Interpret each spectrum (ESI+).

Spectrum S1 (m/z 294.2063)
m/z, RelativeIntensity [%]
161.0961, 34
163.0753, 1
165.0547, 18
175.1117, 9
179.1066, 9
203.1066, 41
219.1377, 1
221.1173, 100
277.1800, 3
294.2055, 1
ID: Composition C17H28NO3+; not identified further. Likely class: Benzene and substituted derivatives. RT 625 s.
Annotated peaks: 161.0961: C11H13O+; 165.0547: C9H9O3+; 175.1117: C12H15O+; 179.1066: C11H15O2+; 221.1173: C13H17O3+ loss of C4H11N; 294.2055: precursor

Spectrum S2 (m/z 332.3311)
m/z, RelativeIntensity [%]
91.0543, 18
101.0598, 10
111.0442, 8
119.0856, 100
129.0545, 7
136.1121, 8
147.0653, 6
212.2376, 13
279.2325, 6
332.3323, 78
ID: Composition C23H42N+; not identified further. RT 629 s.
Annotated peaks: 91.0543: C7H7+; 119.0856: C9H11+; 136.1121: C9H14N+; 212.2376: C14H30N+; 332.3323: precursor

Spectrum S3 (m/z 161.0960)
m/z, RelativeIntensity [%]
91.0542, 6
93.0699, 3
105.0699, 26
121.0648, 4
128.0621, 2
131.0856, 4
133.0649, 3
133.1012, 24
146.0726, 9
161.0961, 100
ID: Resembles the [M+H]+ spectrum of 4-Phenyl-3-buten-2-one (CC(=O)C=Cc1ccccc1, m/z 147.0804); the precursor differs by +CH2. So [M+H]+ of C11H12O. Likely change: one more CH2 (methylated form or homolog). The link is tentative. Possibly an in-source product of S1. RT 623 s.
Annotated peaks: 91.0542: C7H7+ loss of C4H6O; 93.0699: C7H9+ loss of C4H4O; 105.0699: C8H9+ loss of C3H4O; 121.0648: C8H9O+ loss of C3H4; 131.0856: C10H11+ loss of CH2O; 133.1012: C10H13+ loss of CO; 146.0726: C10H10O+•; 161.0961: precursor

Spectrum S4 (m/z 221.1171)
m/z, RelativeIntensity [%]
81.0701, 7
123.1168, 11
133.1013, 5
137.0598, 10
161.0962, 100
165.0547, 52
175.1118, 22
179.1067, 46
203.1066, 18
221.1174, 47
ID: Composition C13H17O3+; not identified further. RT 628 s.
Annotated peaks: 81.0701: C6H9+; 123.1168: C9H15+ loss of C4H2O3; 133.1013: C10H13+ loss of C3H4O3; 137.0598: C8H9O2+ loss of C5H8O; 161.0962: C11H13O+ loss of C2H4O2; 165.0547: C9H9O3+ loss of C4H8; 175.1118: C12H15O+ loss of CH2O2; 179.1067: C11H15O2+ loss of C2H2O; 203.1066: C13H15O2+ loss of H2O; 221.1174: precursor

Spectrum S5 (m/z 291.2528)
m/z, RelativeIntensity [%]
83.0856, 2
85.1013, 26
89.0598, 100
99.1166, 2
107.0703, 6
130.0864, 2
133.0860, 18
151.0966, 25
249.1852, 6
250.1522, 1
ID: C16H35O4+; most likely C16H34O4 as [M+H]+. No structure assigned. Likely class: Organooxygen compounds. RT 624 s.
Chance of each structure for C16H34O4 [M+H]+: 2-[2-(2-decoxyethoxy)ethoxy]ethanol, CCCCCCCCCCOCCOCCOCCO, p=30%; 2-[2-[2-(8-methylnonoxy)ethoxy]ethoxy]ethanol, CC(C)CCCCCCCOCCOCCOCCO, p=16%; 2-[2-[2-(7-methylnonoxy)ethoxy]ethoxy]ethanol, CCC(C)CCCCCCOCCOCCOCCO, p=6%; 2-[2-[2-(3-methylnonoxy)ethoxy]ethoxy]ethanol, CCCCCCC(C)CCOCCOCCOCCO, p=6%; not listed, p=42%
Annotated peaks: 85.1013: C6H13+; 107.0703: C4H11O3+; 151.0966: C6H15O4+

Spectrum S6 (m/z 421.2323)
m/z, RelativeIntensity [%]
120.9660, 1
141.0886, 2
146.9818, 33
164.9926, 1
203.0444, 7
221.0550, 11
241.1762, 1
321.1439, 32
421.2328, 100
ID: C18H39NaO7P+; most likely C18H39O7P as [M+Na]+. No structure assigned. Likely class: Organic phosphoric acids and derivatives. RT 627 s.
Chance of each structure for C18H39O7P [M+Na]+: Tri(butoxyethyl)phosphate, CCCCOCCOP(=O)(OCCOCCCC)OCCOCCCC, p=17%; not listed, p=83%
Annotated peaks: 141.0886: C6H14NaO2+; 146.9818: C2H5NaO4P+; 203.0444: C6H13NaO4P+; 221.0550: C6H15NaO5P+; 321.1439: C12H27NaO6P+; 421.2328: precursor

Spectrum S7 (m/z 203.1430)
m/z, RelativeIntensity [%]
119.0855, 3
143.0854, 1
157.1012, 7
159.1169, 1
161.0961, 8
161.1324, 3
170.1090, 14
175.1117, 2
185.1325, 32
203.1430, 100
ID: Composition C14H19O+; not identified further. RT 625 s.
Annotated peaks: 119.0855: C9H11+ loss of C5H8O; 157.1012: C12H13+ loss of C2H6O; 161.0961: C11H13O+ loss of C3H6; 161.1324: C12H17+ loss of C2H2O; 170.1090: C13H14+•; 175.1117: C12H15O+ loss of C2H4; 185.1325: C14H17+ loss of H2O; 203.1430: precursor

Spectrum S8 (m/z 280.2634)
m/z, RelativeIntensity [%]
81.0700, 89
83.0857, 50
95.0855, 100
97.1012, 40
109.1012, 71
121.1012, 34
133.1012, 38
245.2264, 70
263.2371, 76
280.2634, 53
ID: Composition C18H34NO+; not identified further. Likely class: Fatty Acyls. RT 626 s.
Annotated peaks: 81.0700: C6H9+; 83.0857: C6H11+; 95.0855: C7H11+; 97.1012: C7H13+; 109.1012: C8H13+; 121.1012: C9H13+; 133.1012: C10H13+; 245.2264: C18H29+ loss of H2O + NH3; 263.2371: C18H31O+ loss of NH3; 280.2634: precursor

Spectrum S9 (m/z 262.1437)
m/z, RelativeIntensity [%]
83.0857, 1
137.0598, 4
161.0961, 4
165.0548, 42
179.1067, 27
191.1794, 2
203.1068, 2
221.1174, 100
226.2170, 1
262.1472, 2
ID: Composition C15H20NO3+; not identified further. RT 625 s.
Annotated peaks: 161.0961: C11H13O+; 165.0548: C9H9O3+ loss of C6H11N; 179.1067: C11H15O2+ loss of C4H5NO; 221.1174: C13H17O3+ loss of C2H3N

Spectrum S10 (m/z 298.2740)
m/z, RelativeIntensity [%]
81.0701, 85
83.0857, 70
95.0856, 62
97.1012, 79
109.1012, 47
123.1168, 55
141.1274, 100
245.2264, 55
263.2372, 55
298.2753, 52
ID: Composition C18H36NO2+; not identified further. RT 630 s.
Annotated peaks: 81.0701: C6H9+; 83.0857: C6H11+; 95.0856: C7H11+; 97.1012: C7H13+; 109.1012: C8H13+; 123.1168: C9H15+; 141.1274: C9H17O+; 245.2264: C18H29+ loss of 2 H2O + NH3; 263.2372: C18H31O+ loss of H2O + NH3; 298.2753: precursor

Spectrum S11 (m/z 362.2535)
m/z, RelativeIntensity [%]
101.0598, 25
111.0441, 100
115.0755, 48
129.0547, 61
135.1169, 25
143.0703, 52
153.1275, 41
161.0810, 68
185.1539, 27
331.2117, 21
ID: C18H36NO6+; most likely C18H32O6 as [M+NH4]+. No structure assigned. Likely class: Fatty Acyls. RT 629 s.
Annotated peaks: 101.0598: C5H9O2+; 111.0441: C6H7O2+; 115.0755: C6H11O2+; 129.0547: C6H9O3+; 135.1169: C10H15+; 143.0703: C7H11O3+; 153.1275: C10H17O+; 161.0810: C7H13O4+; 185.1539: C11H21O2+; 331.2117: C17H31O6+ loss of CH5N

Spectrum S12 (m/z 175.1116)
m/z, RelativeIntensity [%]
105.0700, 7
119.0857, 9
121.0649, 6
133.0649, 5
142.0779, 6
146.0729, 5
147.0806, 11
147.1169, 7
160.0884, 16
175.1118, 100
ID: Composition C12H15O+; not identified further. RT 624 s.
Annotated peaks: 105.0700: C8H9+ loss of C4H6O; 119.0857: C9H11+ loss of C3H4O; 121.0649: C8H9O+ loss of C4H6; 133.0649: C9H9O+ loss of C3H6; 142.0779: C11H10+•; 146.0729: C10H10O+•; 147.0806: C10H11O+ loss of C2H4; 147.1169: C11H15+ loss of CO; 160.0884: C11H12O+•; 175.1118: precursor

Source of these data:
Source given for the study: environmental samples
Instrument: Q Exactive
Method: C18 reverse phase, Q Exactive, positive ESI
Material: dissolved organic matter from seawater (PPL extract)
Extract: solid phase extraction (PPL), methanol
Project: Lab ETNP 2017 and 2018
Tags: DOM, marine metabolomes
Accession: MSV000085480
